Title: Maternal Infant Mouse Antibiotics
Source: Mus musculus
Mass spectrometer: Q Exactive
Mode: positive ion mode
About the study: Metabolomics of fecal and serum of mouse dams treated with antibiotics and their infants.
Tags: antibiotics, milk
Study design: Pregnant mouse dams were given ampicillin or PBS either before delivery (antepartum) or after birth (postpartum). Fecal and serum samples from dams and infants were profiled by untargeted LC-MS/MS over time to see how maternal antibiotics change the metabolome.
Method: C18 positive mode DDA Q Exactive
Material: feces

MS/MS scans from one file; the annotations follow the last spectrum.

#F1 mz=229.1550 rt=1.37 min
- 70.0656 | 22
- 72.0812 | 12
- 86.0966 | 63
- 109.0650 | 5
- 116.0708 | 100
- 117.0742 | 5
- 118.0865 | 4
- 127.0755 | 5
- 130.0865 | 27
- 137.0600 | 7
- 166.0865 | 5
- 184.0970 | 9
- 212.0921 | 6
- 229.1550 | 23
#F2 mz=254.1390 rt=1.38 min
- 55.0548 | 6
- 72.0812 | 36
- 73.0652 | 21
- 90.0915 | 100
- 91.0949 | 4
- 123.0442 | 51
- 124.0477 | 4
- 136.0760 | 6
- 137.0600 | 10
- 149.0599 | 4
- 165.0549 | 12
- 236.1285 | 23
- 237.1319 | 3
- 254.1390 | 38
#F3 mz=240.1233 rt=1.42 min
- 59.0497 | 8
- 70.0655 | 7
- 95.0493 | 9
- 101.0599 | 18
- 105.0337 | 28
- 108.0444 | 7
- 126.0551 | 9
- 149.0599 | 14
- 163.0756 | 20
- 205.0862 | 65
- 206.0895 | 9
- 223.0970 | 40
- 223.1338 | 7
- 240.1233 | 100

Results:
F1 (229.1550): The ion is C11H21N2O3+. Class: Carboxylic acids and derivatives. Confidence 1.00.
Peak assignments: 70.0656 C4H8N+; 72.0812 C4H10N+; 86.0966 C5H12N+; 109.0650 C7H9O+; 116.0708 C5H10NO2+; 127.0755 C7H11O2+; 130.0865 C6H12NO2+; 137.0600 C8H9O2+; 166.0865 C9H12NO2+; 184.0970 C9H14NO3+; 229.1550 C11H21N2O3+ (precursor)
F2 (254.1390): The ion is C13H20NO4+. Class: Phenols.
Peak assignments: 55.0548 C4H7+; 72.0812 C4H10N+; 73.0652 C4H9O+; 90.0915 C4H12NO+; 123.0442 C7H7O2+; 136.0760 C8H10NO+; 137.0600 C8H9O2+; 165.0549 C9H9O3+; 236.1285 C13H18NO3+; 254.1390 C13H20NO4+ (precursor)
F3 (240.1233): The ion is C12H18NO4+. Confidence 0.98.
Peak assignments: 59.0497 C3H7O+; 95.0493 C6H7O+; 101.0599 C5H9O2+; 105.0337 C7H5O+; 149.0599 C9H9O2+; 163.0756 C10H11O2+; 205.0862 C12H13O3+; 223.0970 C12H15O4+; 240.1233 C12H18NO4+ (precursor)
